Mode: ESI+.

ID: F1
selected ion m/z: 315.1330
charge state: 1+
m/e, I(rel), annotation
255.112, 1.00, C15H15N2O2+ loss of C2H4O2
297.123, 0.52, C17H17N2O3+ loss of H2O
227.117, 0.44, C14H15N2O+ loss of C3H4O3
269.128, 0.24, C16H17N2O2+ loss of CH2O2
256.115, 0.10, 
60.045, 0.09, C2H6NO+
298.127, 0.05, 
Interpretation: Likely formula C17H18N2O4 ([M+H]+, ion C17H19N2O4+). Confidence 0.98. Retention time: 711 s. Collision energy 30.

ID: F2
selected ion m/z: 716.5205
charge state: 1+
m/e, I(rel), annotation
575.503, 1.00, C37H67O4+
95.086, 0.78, C7H11+
81.070, 0.71, C6H9+
109.101, 0.47, C8H13+
57.071, 0.42, C4H9+
71.086, 0.41, C5H11+
67.055, 0.39, C5H7+
123.117, 0.32, C9H15+
83.086, 0.30, C6H11+
85.102, 0.29, C6H13+
69.070, 0.21, C5H9+
97.101, 0.20, C7H13+
239.236, 0.20, C16H31O+
576.506, 0.19, 
137.132, 0.16, C10H17+
263.237, 0.15, C18H31O+
93.070, 0.13, C7H9+
306.278, 0.12, 
121.101, 0.11, C9H13+
107.086, 0.11, C8H11+
147.117, 0.09, C11H15+
313.273, 0.08, 
111.117, 0.08, C8H15+
133.101, 0.08, C10H13+
135.117, 0.08, C10H15+
79.054, 0.07, C6H7+
175.147, 0.07, C13H19+
337.274, 0.07, C21H37O3+
161.132, 0.07, C12H17+
55.055, 0.07, C4H7+
151.148, 0.06, C11H19+
119.085, 0.06, C9H11+
163.148, 0.05, C12H19+
99.117, 0.05, C7H15+
149.132, 0.05, C11H17+
245.226, 0.04, C18H29+
Interpretation: Lipid: PE 34:2 (C39H74NO8P, [M+H]+). Sum composition; the individual chains are not resolved. Retention time: 711 s. Collision energy 30.

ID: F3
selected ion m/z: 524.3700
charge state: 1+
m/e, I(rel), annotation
184.073, 1.00, C5H15NO4P+
104.107, 0.10, C5H14NO+
86.097, 0.06, C5H12N+
339.289, 0.05, C21H39O3+
Interpretation: Fragments are those of a lysophosphatidylcholine. Mass fits LPC 18:0, C26H54NO7P, as [M+H]+. Retention time: 711 s. Collision energy 30.

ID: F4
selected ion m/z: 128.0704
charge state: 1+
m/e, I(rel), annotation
128.071, 1.00, C6H10NO2+ (precursor)
82.066, 0.82, C5H8N+ loss of CH2O2
84.045, 0.30, C4H6NO+ loss of C2H4O
100.076, 0.27, C5H10NO+ loss of CO
86.060, 0.19, C4H8NO+ loss of C2H2O
69.070, 0.16, C5H9+ loss of CHNO2
110.060, 0.16, C6H8NO+ loss of H2O
83.061, 0.15, 
86.097, 0.15, 
55.055, 0.13, C4H7+ loss of C2H3NO2
110.024, 0.12, 
85.007, 0.10, 
57.045, 0.10, 
87.044, 0.08, C4H7O2+ loss of C2H3N
105.073, 0.07, 
83.086, 0.07, 
77.042, 0.07, 
71.050, 0.06, C4H7O+ loss of C2H3NO
55.019, 0.06, C3H3O+ loss of C3H7NO
83.050, 0.05, C5H7O+ loss of CH3NO
111.117, 0.05, 
57.071, 0.05, C4H9+ loss of C2HNO2
69.034, 0.04, C4H5O+ loss of C2H5NO
84.081, 0.04, C5H10N+ loss of CO2
57.034, 0.04, C3H5O+ loss of C3H5NO
73.065, 0.04, C4H9O+ loss of C2HNO
85.029, 0.04, C4H5O2+ loss of C2H5N
111.044, 0.04, C6H7O2+ loss of NH3
99.044, 0.04, C5H7O2+ loss of CH3N
88.076, 0.04, 
109.040, 0.04, 
72.081, 0.03, C4H10N+ loss of C2O2
81.034, 0.03, C5H5O+ loss of CH5NO
60.045, 0.03, C2H6NO+ loss of C4H4O
Interpretation: Composition C6H10NO2+; not identified further. Confidence 1.00. Retention time: 712 s. Collision energy 30.

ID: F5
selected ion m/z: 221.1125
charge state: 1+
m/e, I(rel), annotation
203.102, 1.00, C8H15N2O4+ loss of H2O
104.107, 0.68, C5H14NO+
162.076, 0.29, C6H12NO4+ loss of C2H5NO
144.065, 0.10, C6H10NO3+ loss of C2H7NO2
90.055, 0.09, C3H8NO2+
116.071, 0.09, C5H10NO2+
178.122, 0.07, 
72.045, 0.06, C3H6NO+
204.106, 0.06, 
156.969, 0.06, 
132.066, 0.06, C5H10NO3+ loss of C3H7NO2
119.049, 0.05, 
Interpretation: Likely formula C8H16N2O5 ([M+H]+, ion C8H17N2O5+). Confidence 0.85. Retention time: 713 s. Collision energy 30.
Chance of each structure for C8H16N2O5 [M+H]+: 5-amino-2-(2,3-dihydroxypropylamino)-5-oxopentanoic acid, NC(=O)CCC(NCC(O)CO)C(=O)O 0.08; CC(NC(CCC(N)=O)C(=O)O)C(O)O 0.06; not listed 0.86

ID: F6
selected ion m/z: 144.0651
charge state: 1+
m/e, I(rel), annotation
98.060, 1.00, C5H8NO+ loss of CH2O2
99.044, 0.43, C5H7O2+ loss of CH3NO
121.966, 0.38, 
144.065, 0.33, C6H10NO3+ (precursor)
88.023, 0.27, 
102.092, 0.22, 
79.018, 0.18, C5H3O+ loss of CH7NO2
98.097, 0.15, 
70.066, 0.12, C4H8N+ loss of C2H2O3
102.055, 0.10, C4H8NO2+ loss of C2H2O
127.039, 0.09, C6H7O3+ loss of NH3
71.050, 0.08, C4H7O+ loss of C2H3NO2
88.076, 0.08, C4H10NO+ loss of C2O2
125.023, 0.07, 
85.029, 0.07, C4H5O2+ loss of C2H5NO
97.029, 0.06, C5H5O2+ loss of CH5NO
126.055, 0.05, C6H8NO2+ loss of H2O
74.061, 0.05, C3H8NO+ loss of C3H2O2
62.930, 0.05, 
84.045, 0.05, C4H6NO+ loss of C2H4O2
Interpretation: Composition C6H10NO3+; not identified further. Confidence 0.98. Retention time: 714 s. Collision energy 30.

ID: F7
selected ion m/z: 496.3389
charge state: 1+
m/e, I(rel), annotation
184.073, 1.00, C5H15NO4P+
86.097, 0.05, C5H12N+
Interpretation: Lipid: LPC 16:0 (C24H50NO7P, [M+H]+). The spectrum gives chain length, not branching or attachment site. Retention time: 717 s. Collision energy 30.

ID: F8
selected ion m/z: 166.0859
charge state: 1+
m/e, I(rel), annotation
120.081, 1.00, C8H10N+ loss of CH2O2
166.086, 0.09, C9H12NO2+ (precursor)
142.967, 0.08, 
121.084, 0.05, 
84.960, 0.05, 
149.023, 0.04, 
Interpretation: Composition C9H12NO2+; not identified further. Likely class: Carboxylic acids and derivatives. Confidence 1.00. Retention time: 717 s. Collision energy 30.

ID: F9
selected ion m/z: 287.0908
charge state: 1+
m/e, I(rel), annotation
183.029, 1.00, C8H7O5+
287.091, 0.58, C16H15O5+ (precursor)
246.152, 0.29, 
270.279, 0.20, 
229.125, 0.18, 
131.049, 0.11, C9H7O+
106.087, 0.10, 
184.033, 0.08, 
142.159, 0.07, 
186.017, 0.07, 
Interpretation: Likely formula C16H14O5 ([M+H]+, ion C16H15O5+). Confidence 0.99. Retention time: 718 s. Collision energy 30.

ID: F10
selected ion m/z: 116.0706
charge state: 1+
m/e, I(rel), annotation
70.066, 1.00, C4H8N+ loss of CH2O2
116.071, 0.34, C5H10NO2+ (precursor)
72.045, 0.04, C3H6NO+ loss of C2H4O
Interpretation: Composition C5H10NO2+; not identified further. Likely class: Carboxylic acids and derivatives. Confidence 1.00. Retention time: 719 s. Collision energy 30.

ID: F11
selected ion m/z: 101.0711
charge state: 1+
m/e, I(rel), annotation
60.045, 1.00, C2H6NO+ loss of C2H3N
58.029, 0.19, C2H4NO+ loss of C2H5N
69.034, 0.12, 
85.029, 0.06, 
61.040, 0.06, 
74.060, 0.04, C3H8NO+ loss of HCN
Interpretation: Composition C4H9N2O+; not identified further. Confidence 0.99. Retention time: 720 s. Collision energy 30.

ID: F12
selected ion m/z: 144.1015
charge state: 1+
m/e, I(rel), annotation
98.060, 1.00, C5H8NO+ loss of C2H6O
121.966, 0.49, 
99.044, 0.45, C5H7O2+ loss of C2H7N
144.102, 0.32, C7H14NO2+ (precursor)
102.092, 0.20, C5H12NO+ loss of C2H2O
98.097, 0.14, C6H12N+ loss of CH2O2
88.023, 0.13, 
70.066, 0.13, C4H8N+ loss of C3H6O2
127.039, 0.10, 
102.055, 0.10, C4H8NO2+ loss of C3H6
79.018, 0.09, C5H3O+ loss of C2H11NO
71.050, 0.08, C4H7O+ loss of C3H7NO
88.076, 0.07, C4H10NO+ loss of C3H4O
85.029, 0.05, C4H5O2+ loss of C3H9N
126.055, 0.05, 
62.930, 0.05, 
125.023, 0.04, 
74.061, 0.04, C3H8NO+ loss of C4H6O
Interpretation: Composition C7H14NO2+; not identified further. Confidence 0.96. Retention time: 721 s. Collision energy 30.

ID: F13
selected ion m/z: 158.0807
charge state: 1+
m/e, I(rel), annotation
112.076, 1.00, C6H10NO+ loss of CH2O2
158.081, 0.59, C7H12NO3+ (precursor)
117.960, 0.58, 
135.970, 0.53, 
116.071, 0.49, C5H10NO2+ loss of C2H2O
70.066, 0.39, C4H8N+ loss of C3H4O3
72.081, 0.39, C4H10N+ loss of C3H2O3
115.964, 0.34, 
112.112, 0.27, 
133.974, 0.27, 
141.018, 0.14, 
84.045, 0.12, C4H6NO+ loss of C3H6O2
140.070, 0.12, C7H10NO2+ loss of H2O
118.086, 0.11, 
76.933, 0.11, 
95.086, 0.10, 
86.097, 0.10, C5H12N+ loss of C2O3
94.944, 0.09, 
74.938, 0.08, 
107.070, 0.08, 
92.949, 0.08, 
146.961, 0.08, 
125.003, 0.07, 
105.073, 0.07, 
106.073, 0.07, 
98.060, 0.06, C5H8NO+ loss of C2H4O2
130.086, 0.06, C6H12NO2+ loss of CO
84.081, 0.06, C5H10N+ loss of C2H2O3
130.065, 0.05, 
128.951, 0.05, 
102.055, 0.05, C4H8NO2+ loss of C3H4O
117.074, 0.05, 
83.050, 0.05, C5H7O+ loss of C2H5NO2
131.118, 0.04, 
153.955, 0.04, 
135.101, 0.04, 
Interpretation: Composition C7H12NO3+; not identified further. Likely class: Carboxylic acids and derivatives. Confidence 0.99. Retention time: 721 s. Collision energy 30.
Chance of each structure for C7H11NO3 [M+H]+: N-acetylproline, CC(=O)N1CCCC1C(=O)O 0.12; 1-acetamidocyclobutane-1-carboxylic acid, CC(=O)NC1(C(=O)O)CCC1 0.03; not listed 0.85

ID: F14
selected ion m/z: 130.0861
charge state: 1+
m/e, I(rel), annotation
84.045, 1.00, C4H6NO+ loss of C2H6O
87.004, 0.27, 
96.010, 0.09, 
113.964, 0.05, 
84.081, 0.05, C5H10N+ loss of CH2O2
Interpretation: Composition C6H12NO2+; not identified further. Possibly formed in the source. Confidence 1.00. Retention time: 725 s. Collision energy 30.

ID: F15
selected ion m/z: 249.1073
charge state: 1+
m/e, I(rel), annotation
231.097, 1.00, C9H15N2O5+ loss of H2O
72.045, 0.26, C3H6NO+
200.201, 0.15, 
58.066, 0.10, C3H8N+
160.060, 0.10, C6H10NO4+ loss of C3H7NO2
98.060, 0.09, C5H8NO+
190.071, 0.08, C7H12NO5+ loss of C2H5NO
186.076, 0.08, C8H12NO4+ loss of CH5NO2
232.101, 0.07, 
172.060, 0.07, C7H10NO4+ loss of C2H7NO2
232.080, 0.06, 
158.081, 0.06, C7H12NO3+ loss of C2H5NO3
Interpretation: Likely formula C9H16N2O6 ([M+H]+, ion C9H17N2O6+). Confidence 0.85. Retention time: 726 s. Collision energy 30.

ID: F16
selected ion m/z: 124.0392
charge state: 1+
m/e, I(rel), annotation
124.039, 1.00, C6H6NO2+ (precursor)
96.045, 0.28, C5H6NO+ loss of CO
84.045, 0.24, 
80.050, 0.09, C5H6N+ loss of CO2
82.066, 0.09, 
97.029, 0.06, C5H5O2+ loss of HCN
112.039, 0.05, 
81.070, 0.04, 
79.018, 0.04, C5H3O+ loss of CH3NO
88.024, 0.04, 
95.049, 0.04, 
90.020, 0.04, 
107.060, 0.03, 
81.015, 0.03, 
97.040, 0.02, 
79.055, 0.02, 
83.050, 0.02, 
56.966, 0.02, 
95.061, 0.02, 
68.050, 0.02, C4H6N+ loss of C2O2
96.081, 0.01, 
Interpretation: Composition C6H6NO2+; not identified further. Confidence 1.00. Retention time: 730 s. Collision energy 30.
Chance of each structure for C6H5NO2 [M+H]+: nicotinic acid, O=C(O)c1cccnc1 0.30; not listed 0.70

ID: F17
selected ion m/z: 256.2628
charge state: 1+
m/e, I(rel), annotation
256.263, 1.00, C16H34NO+ (precursor)
88.076, 0.06, C4H10NO+
102.092, 0.04, C5H12NO+
57.071, 0.02, C4H9+
74.060, 0.02, C3H8NO+
71.086, 0.01, C5H11+
116.107, 0.01, C6H14NO+
Interpretation: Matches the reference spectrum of Palmitamide. Formula C16H33NO, ion [M+H]+, structure CCCCCCCCCCCCCCCC(N)=O. Branching and double-bond position are not determined by this spectrum. Class: Lipids and lipid-like molecules > Fatty Acyls. Retention time: 730 s. Collision energy 30.

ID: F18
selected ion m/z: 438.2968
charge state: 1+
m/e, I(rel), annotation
266.284, 1.00, C18H36N+
284.294, 0.30, C18H38NO+
267.287, 0.11, 
364.261, 0.07, C18H39NO4P+ loss of C3H6O2
155.010, 0.06, C3H8O5P+
420.284, 0.06, 
Interpretation: Lipid LPE O-16:1 (C21H44NO6P, [M+H]+), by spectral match. Compound class: ether lysophosphatidylethanolamine. Retention time: 731 s. Collision energy 30.

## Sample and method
Source: Mus musculus
Acquired on: Thermo Q Exactive Orbitrap
Time: day 21 after surgery
Strain: C57BL/6
Material: kidney
Treatment: unilateral ischemia-reperfusion (UIR)
Method: positive mode
Run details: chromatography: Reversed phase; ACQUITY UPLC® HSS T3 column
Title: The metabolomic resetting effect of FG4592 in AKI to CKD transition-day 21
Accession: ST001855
